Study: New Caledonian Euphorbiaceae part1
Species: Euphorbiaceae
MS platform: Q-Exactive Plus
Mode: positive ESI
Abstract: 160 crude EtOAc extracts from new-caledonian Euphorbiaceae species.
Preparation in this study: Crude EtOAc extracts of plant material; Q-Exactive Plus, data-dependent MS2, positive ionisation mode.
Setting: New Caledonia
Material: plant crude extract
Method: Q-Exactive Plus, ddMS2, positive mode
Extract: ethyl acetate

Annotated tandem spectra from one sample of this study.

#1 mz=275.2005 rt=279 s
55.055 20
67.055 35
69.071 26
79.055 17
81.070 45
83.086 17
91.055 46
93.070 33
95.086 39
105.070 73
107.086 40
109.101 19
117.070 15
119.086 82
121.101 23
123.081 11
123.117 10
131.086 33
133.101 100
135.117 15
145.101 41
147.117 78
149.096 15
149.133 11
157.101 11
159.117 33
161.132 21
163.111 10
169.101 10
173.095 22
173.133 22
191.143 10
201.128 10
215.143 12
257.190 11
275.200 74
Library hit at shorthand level: FA 18:4;O | C18H28O3 | [M+H-H2O]+. The places of the oxygens and of any double bond are not determined. Class: fatty acid.

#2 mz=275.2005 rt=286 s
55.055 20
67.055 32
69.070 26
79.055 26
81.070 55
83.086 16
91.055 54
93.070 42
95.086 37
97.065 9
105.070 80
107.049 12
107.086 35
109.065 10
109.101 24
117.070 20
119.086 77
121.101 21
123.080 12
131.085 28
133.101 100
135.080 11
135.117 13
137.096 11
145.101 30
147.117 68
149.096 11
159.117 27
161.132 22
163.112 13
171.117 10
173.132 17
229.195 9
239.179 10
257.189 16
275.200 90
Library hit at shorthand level: FA 18:4;O | C18H28O3 | [M+H-H2O]+. Compound class: fatty acid.

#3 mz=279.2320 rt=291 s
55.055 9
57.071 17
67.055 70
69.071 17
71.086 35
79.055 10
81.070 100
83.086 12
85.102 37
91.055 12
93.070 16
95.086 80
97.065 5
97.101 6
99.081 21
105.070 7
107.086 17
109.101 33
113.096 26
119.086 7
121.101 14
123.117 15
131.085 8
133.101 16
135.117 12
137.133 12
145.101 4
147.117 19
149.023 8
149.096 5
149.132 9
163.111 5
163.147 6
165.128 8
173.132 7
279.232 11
C18H32O3, seen as [M+H-H2O]+: FA 18:2;O. The places of the oxygens and of any double bond are not determined. Compound class: fatty acid.

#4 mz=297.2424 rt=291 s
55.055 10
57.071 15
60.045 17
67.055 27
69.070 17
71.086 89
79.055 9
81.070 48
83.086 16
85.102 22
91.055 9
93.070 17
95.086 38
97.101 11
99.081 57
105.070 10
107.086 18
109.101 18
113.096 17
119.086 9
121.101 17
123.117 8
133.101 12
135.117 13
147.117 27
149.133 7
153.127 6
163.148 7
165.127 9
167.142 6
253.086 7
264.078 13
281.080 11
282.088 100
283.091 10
Precursor ion composition C18H33O3+; no structure assigned.

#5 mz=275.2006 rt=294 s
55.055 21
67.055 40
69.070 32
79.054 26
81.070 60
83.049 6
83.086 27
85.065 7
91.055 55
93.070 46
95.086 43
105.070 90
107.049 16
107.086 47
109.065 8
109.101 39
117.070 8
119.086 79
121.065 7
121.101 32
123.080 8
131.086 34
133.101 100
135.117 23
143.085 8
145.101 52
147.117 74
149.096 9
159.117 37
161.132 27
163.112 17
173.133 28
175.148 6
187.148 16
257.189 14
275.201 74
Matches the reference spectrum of FA 18:4;O: C18H28O3, ion [M+H-H2O]+. Compound class: fatty acid.

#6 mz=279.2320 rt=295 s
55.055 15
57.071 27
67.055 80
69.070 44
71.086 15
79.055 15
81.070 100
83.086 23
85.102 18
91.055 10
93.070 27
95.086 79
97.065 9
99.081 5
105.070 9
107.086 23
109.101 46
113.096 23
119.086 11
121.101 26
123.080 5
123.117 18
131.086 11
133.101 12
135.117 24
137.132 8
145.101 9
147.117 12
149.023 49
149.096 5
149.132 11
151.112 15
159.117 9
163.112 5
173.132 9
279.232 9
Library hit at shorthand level: FA 18:2;O | C18H32O3 | [M+H-H2O]+. The places of the oxygens and of any double bond are not determined. Compound class: fatty acid.

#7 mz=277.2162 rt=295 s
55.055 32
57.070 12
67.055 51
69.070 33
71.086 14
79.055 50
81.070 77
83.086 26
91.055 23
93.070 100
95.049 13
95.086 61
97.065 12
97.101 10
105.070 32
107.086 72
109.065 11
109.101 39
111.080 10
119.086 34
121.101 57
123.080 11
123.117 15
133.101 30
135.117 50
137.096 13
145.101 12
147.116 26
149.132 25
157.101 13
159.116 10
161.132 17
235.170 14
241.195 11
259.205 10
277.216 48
C18H30O3, seen as [M+H-H2O]+: FA 18:3;O. Compound class: fatty acid.

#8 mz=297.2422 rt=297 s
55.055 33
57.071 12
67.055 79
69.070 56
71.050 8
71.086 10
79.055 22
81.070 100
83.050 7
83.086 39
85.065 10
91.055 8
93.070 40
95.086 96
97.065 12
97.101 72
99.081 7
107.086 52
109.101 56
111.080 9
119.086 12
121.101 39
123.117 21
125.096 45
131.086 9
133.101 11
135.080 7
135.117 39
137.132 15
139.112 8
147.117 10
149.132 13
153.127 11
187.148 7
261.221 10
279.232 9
[M+H]+ of FA 18:2;O, C18H32O3; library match, given at the level the spectrum supports. Only the carbons, unsaturation and extra oxygens of the chain are known. Compound class: fatty acid.

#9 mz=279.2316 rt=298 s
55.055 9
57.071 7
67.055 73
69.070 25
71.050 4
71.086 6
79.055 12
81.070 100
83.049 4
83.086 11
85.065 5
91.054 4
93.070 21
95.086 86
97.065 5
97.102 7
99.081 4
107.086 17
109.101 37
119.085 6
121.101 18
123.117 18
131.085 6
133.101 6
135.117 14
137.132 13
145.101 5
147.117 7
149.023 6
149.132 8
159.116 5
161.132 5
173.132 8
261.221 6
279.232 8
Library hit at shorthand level: FA 18:2;O | C18H32O3 | [M+H-H2O]+. The places of the oxygens and of any double bond are not determined. Belongs to fatty acid.

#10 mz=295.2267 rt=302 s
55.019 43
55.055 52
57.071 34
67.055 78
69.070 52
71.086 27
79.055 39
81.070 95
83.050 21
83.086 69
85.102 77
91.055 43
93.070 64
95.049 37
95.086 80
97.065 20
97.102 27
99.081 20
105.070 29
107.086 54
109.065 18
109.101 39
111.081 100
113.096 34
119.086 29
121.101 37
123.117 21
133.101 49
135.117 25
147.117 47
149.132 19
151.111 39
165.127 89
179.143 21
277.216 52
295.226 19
Formula only (level 4): C18H30O3, [M+H]+.

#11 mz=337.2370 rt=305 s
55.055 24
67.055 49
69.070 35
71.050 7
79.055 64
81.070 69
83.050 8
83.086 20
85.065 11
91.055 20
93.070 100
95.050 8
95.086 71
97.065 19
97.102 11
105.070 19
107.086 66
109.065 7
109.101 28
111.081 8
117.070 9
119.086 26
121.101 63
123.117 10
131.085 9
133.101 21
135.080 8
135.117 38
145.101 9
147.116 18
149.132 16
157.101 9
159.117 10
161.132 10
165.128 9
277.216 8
Prostaglandin H1, C20H34O5, [M+H-H2O]+, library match (level 2). SMILES C(CCCC(=O)O)CCC1C2CC(OO2)C1C=CC(O)CCCCC. Compound class: Lipids and lipid-like molecules / Fatty Acyls.

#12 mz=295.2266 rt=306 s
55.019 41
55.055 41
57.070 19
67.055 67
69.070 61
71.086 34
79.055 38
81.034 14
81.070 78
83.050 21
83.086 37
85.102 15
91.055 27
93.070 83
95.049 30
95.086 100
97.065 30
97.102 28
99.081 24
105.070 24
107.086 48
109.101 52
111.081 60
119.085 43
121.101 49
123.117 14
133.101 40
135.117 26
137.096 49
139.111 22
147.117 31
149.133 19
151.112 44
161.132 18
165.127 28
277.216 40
C18H30O3, seen as [M+H]+: FA 18:3;O. Only the carbons, unsaturation and extra oxygens of the chain are known. (fatty acid)

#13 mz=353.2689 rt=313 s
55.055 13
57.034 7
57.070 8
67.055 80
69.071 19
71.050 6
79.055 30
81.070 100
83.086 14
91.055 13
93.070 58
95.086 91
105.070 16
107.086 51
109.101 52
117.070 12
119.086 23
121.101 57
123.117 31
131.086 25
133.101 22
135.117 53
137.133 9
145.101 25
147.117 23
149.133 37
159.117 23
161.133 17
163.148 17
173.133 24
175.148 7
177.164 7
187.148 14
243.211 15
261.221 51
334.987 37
C21H36O4, seen as [M+H]+: MG 18:3. Double-bond position and branching are not determined. Class: monoacylglycerol.

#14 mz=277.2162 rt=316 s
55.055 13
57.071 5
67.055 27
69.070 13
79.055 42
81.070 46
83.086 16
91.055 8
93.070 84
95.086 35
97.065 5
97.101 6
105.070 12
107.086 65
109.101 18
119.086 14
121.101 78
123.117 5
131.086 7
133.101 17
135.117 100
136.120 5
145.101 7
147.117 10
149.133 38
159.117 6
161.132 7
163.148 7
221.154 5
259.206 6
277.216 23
Lipid FA 18:3;O (C18H30O3, [M+H-H2O]+), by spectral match. Class: fatty acid.

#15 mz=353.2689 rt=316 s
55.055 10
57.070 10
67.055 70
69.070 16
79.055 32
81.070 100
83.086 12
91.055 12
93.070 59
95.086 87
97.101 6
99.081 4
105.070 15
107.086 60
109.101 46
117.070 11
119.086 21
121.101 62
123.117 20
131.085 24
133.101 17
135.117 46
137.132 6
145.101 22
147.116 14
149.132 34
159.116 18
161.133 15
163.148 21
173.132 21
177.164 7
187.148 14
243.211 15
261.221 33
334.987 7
[M+H]+ of MG 18:3, C21H36O4; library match, given at the level the spectrum supports. The chain is known only by its carbons and double bonds. Belongs to monoacylglycerol.

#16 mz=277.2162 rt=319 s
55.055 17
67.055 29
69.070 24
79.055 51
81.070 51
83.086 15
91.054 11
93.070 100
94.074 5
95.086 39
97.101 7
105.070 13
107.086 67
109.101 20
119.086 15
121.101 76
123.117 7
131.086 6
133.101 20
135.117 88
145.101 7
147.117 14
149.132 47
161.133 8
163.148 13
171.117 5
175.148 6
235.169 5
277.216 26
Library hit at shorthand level: FA 18:3;O | C18H30O3 | [M+H-H2O]+. Belongs to fatty acid.

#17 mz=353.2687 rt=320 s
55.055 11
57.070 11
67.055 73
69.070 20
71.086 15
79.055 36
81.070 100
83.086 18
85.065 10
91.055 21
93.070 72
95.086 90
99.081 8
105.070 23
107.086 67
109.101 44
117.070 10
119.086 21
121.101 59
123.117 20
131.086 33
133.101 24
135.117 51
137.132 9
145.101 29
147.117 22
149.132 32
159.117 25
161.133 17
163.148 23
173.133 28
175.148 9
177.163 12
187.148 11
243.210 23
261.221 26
MG 18:3, C21H36O4, [M+H]+ (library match). The chain is known only by its carbons and double bonds. (monoacylglycerol)

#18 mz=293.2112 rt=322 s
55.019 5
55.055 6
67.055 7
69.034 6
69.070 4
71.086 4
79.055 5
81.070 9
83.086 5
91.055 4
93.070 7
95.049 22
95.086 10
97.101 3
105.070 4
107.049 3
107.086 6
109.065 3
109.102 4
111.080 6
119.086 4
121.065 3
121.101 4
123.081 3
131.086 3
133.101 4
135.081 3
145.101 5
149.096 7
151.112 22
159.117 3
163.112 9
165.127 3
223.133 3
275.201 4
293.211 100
Precursor ion composition C18H29O3+; no structure assigned.
